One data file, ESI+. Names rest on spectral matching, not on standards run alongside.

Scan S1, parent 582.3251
+++ over 40%	226.119 [C10H16N3O3+] 227.104 [C11H11N6+] 354.179 [C15H24N5O5+] 467.261 [C21H35N6O6+] 582.324 [C26H44N7O8+ (precursor)]
++ 10 to 40%	101.071 [C4H9N2O+] 116.072 183.148 198.123 [C7H14N6O+•] 211.145 [C11H19N2O2+] 240.100 [C11H10N7+] 243.144 [C8H17N7O2+•] 257.127 321.190 338.136 [C15H20N3O6+] 339.202 [C15H31O8+] 355.176 [C18H27O7+] 356.230 439.268 [C20H35N6O5+] 452.217 468.266 469.240
Call: Ion C26H44N7O8+, likely [M+H]+ of C26H43N7O8; structure open. Confidence 0.97. Retention 159 s.
Candidates for C26H43N7O8 [M+H]+, with the chance of each: CCC(C)C(N)C(=O)N1CCCC1C(=O)NC(CCC(N)=O)C(=O)NC(CCC(N)=O)C(=O)N1CCCC1C(=O)O (in silico), p=12%; not listed, p=88%

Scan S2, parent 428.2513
+++ over 40%	183.076 [C8H11N2O3+] 200.103 [C8H14N3O3+]
++ 10 to 40%	89.073 116.071 [C5H10NO2+] 166.050 [C8H8NO3+] 172.109 [C7H14N3O2+] 201.106 213.124 [C10H17N2O3+] 229.155 [C11H21N2O3+]
+ up to 10%	86.098 [C5H12N+] 127.087 [C6H11N2O+] 155.082 [C7H11N2O2+] 167.051 184.079 196.142 197.128 214.157 230.155 313.185
Call: Ion C19H34N5O6+, likely [M+H]+ of C19H33N5O6; structure open. Confidence 0.98. Retention 176 s.
Candidates for C19H33N5O6 [M+H]+, with the chance of each: CC(C)CC(NC(=O)C(CCC(N)=O)NC(=O)C(C)N)C(=O)N1CCCC1C(=O)O (in silico), p=6%; CCC(C)C(NC(=O)C(CCC(N)=O)NC(=O)C(C)N)C(=O)N1CCCC1C(=O)O (in silico), p=6%; not listed, p=88%

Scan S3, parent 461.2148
+++ over 40%	147.076 [C5H11N2O3+] 173.129 [C8H17N2O2+]
++ 10 to 40%	86.098 130.050 [C5H8NO3+] 201.123 [C9H17N2O3+] 260.161 [C11H22N3O4+]
+ up to 10%	128.108 [C7H14NO+] 148.080 174.131 212.103 243.136 [C12H15N6+] 261.164 295.097 299.159 321.077 461.214 [C21H29N6O6+ (precursor)]
Call: Best formula C21H28N6O6 as [M+H]+; not identified further. Retention 181 s.

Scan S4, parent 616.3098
+++ over 40%	226.119 [C10H16N3O3+] 227.104 354.178 [C15H24N5O5+] 373.188 [C19H25N4O4+] 501.246 [C24H33N6O6+] 616.309 [C29H42N7O8+ (precursor)]
++ 10 to 40%	101.072 [C4H9N2O+] 116.071 [C5H10NO2+] 120.081 [C8H10N+] 198.124 [C9H16N3O2+] 217.134 [C13H17N2O+] 240.098 [C10H14N3O4+] 243.145 [C10H19N4O3+] 244.129 [C10H18N3O4+] 245.129 [C14H17N2O2+] 257.124 355.175 390.214 452.215 [C20H30N5O7+] 469.241 [C20H33N6O7+] 473.251 [C23H33N6O5+] 502.248
Call: Ion C29H42N7O8+, likely [M+H]+ of C29H41N7O8; structure open. Confidence 1.00. Retention 188 s.
Candidates for C29H41N7O8 [M+H]+, with the chance of each: NC(=O)CCC(NC(=O)C1CCCN1C(=O)C(N)Cc1ccccc1)C(=O)NC(CCC(N)=O)C(=O)N1CCCC1C(=O)O (in silico), p=23%; not listed, p=77%

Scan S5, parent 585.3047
+++ over 40%	213.124 [C10H17N2O3+]
++ 10 to 40%	116.071 [C5H10NO2+] 214.128 217.134 [C13H17N2O+] 226.119 [C10H16N3O3+] 245.129 [C14H17N2O2+] 373.187 [C19H25N4O4+] 585.304 [C29H41N6O7+ (precursor)]
+ up to 10%	70.068 101.072 [C4H9N2O+] 120.081 [C8H10N+] 181.098 [C9H13N2O2+] 198.123 209.093 [C10H13N2O3+] 227.120 323.172 [C15H23N4O4+] 355.179 356.186 374.190 438.235 470.240 [C24H32N5O5+]
Call: Ion C29H41N6O7+, likely [M+H]+ of C29H40N6O7; structure open. Confidence 0.99. Retention 214 s.
Candidates for C29H40N6O7 [M+H]+, with the chance of each: NC(=O)CCC(NC(=O)C1CCCN1C(=O)C(N)Cc1ccccc1)C(=O)N1CCCC1C(=O)N1CCCC1C(=O)O (in silico), p=23%; not listed, p=77%

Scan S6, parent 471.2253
+++ over 40%	116.071 [C5H10NO2+] 120.081 [C8H10N+] 181.098 [C9H13N2O2+]
++ 10 to 40%	209.092 [C10H13N2O3+] 263.140 [C14H19N2O3+]
+ up to 10%	70.067 86.098 117.074 121.085 131.120 136.075 182.101 210.095 242.151 [C11H20N3O3+] 264.140
Call: Ion C24H31N4O6+, likely [M+H]+ of C24H30N4O6; structure open. Confidence 0.98. Retention 232 s.

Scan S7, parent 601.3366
+++ over 40%	217.134 [C13H17N2O+] 226.119 [C10H16N3O3+] 227.104 245.129 [C14H17N2O2+] 339.204 [C16H27N4O4+] 340.204 [C20H26N3O2+] 358.214 [C20H28N3O3+] 486.273 [C25H36N5O5+] 601.337 [C30H45N6O7+ (precursor)]
++ 10 to 40%	101.072 [C4H9N2O+] 120.082 [C8H10N+] 183.150 [C10H19N2O+] 211.144 [C11H19N2O2+] 242.151 [C11H20N3O3+] 244.130 [C10H18N3O4+] 246.132 359.216 375.240 437.240 [C21H33N4O6+] 454.268 [C21H36N5O6+] 458.279 487.275
Call: Ion C30H45N6O7+, likely [M+H]+ of C30H44N6O7; structure open. Likely class: Polypeptides. Confidence 1.00. Retention 234 s.
Candidates for C30H44N6O7 [M+H]+, with the chance of each: CC(C)CC(NC(=O)C1CCCN1C(=O)C(N)Cc1ccccc1)C(=O)NC(CCC(N)=O)C(=O)N1CCCC1C(=O)O (in silico), p=13%; not listed, p=87%

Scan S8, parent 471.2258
+++ over 40%	116.072 [C5H10NO2+] 120.081 [C8H10N+] 181.098 [C9H13N2O2+]
++ 10 to 40%	70.068 209.093 [C10H13N2O3+] 263.139
+ up to 10%	84.046 86.098 117.075 121.086 144.103 157.105 182.103 210.097 242.151 [C11H20N3O3+] 264.144 267.100 295.098 [C18H15O4+] 296.104 469.210
Call: Ion C24H31N4O6+, likely [M+H]+ of C24H30N4O6; structure open. Confidence 0.97. Retention 234 s.

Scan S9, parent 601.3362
+++ over 40%	217.134 [C13H17N2O+] 226.119 [C10H16N3O3+] 227.104 245.129 [C14H17N2O2+] 339.204 [C16H27N4O4+] 340.203 [C20H26N3O2+] 358.213 [C20H28N3O3+] 486.273 [C25H36N5O5+] 601.336 [C30H45N6O7+ (precursor)]
++ 10 to 40%	86.098 [C5H12N+] 101.072 [C4H9N2O+] 120.082 [C8H10N+] 183.150 [C10H19N2O+] 211.145 [C11H19N2O2+] 228.172 [C11H22N3O2+] 242.150 [C11H20N3O3+] 244.130 [C10H18N3O4+] 246.132 375.240 [C20H31N4O3+] 454.267 [C21H36N5O6+] 458.278 [C24H36N5O4+] 487.276
Call: Ion C30H45N6O7+, likely [M+H]+ of C30H44N6O7; structure open. Confidence 1.00. Retention 235 s.
Candidates for C30H44N6O7 [M+H]+, with the chance of each: CC(C)CC(NC(=O)C1CCCN1C(=O)C(N)Cc1ccccc1)C(=O)NC(CCC(N)=O)C(=O)N1CCCC1C(=O)O (in silico), p=13%; not listed, p=87%

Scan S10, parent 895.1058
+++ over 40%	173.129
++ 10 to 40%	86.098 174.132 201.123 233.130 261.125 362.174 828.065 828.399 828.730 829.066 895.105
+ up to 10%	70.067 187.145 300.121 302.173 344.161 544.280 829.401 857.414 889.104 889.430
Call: No annotation. Retention 252 s.

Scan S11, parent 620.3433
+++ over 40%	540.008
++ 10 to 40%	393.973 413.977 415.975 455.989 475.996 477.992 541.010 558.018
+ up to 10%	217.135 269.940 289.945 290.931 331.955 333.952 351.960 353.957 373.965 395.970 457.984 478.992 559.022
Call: Unknown. Retention 280 s.

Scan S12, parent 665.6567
+++ over 40%	381.385 [C24H49N2O+] 383.399 [C24H51N2O+] 647.646 [C42H83N2O2+]
++ 10 to 40%	100.113 [C6H14N+] 311.295 [C20H39O2+] 364.360 366.373 [C24H48NO+] 382.387 384.402 648.648
+ up to 10%	117.139 [C6H17N2+] 312.296 365.361 367.376 495.266 551.330 649.648 665.660 [C42H85N2O3+ (precursor)]
Call: Ion C42H85N2O3+, likely [M+H]+ of C42H84N2O3; structure open. Likely class: Fatty Acyls. Confidence 0.99. Retention 680 s.
Candidates for C42H84N2O3 [M+H]+, with the chance of each: CCCCCCCCCCCCCCCCCC(=O)NCCCCCCNC(=O)CCCCCCCCCCC(O)CCCCCC (in silico), p=19%; not listed, p=81%

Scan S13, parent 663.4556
+++ over 40%	495.267 [C30H40O4P+] 551.331 [C34H48O4P+]
++ 10 to 40%	439.204 [C26H32O4P+] 496.270 552.333 607.392 [C38H56O4P+] 608.398 [C38H57O4P+•] 663.456 [C42H64O4P+ (precursor)]
+ up to 10%	311.298 383.140 440.209 497.275 553.338
Call: Level 2: Tris(2,4-di-tert-butylphenyl)phosphate | C42H63O4P | [M+H]+ | CC(C)(C)c1ccc(OP(=O)(Oc2ccc(C(C)(C)C)cc2C(C)(C)C)Oc2ccc(C(C)(C)C)cc2C(C)(C)C)c(C(C)(C)C)c1. Retention 708 s.

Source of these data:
Source given for the study: food metagenome
Acquired on: maXis
This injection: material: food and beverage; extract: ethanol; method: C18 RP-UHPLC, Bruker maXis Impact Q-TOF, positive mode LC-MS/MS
Project: Global Foodomics dataset 3500
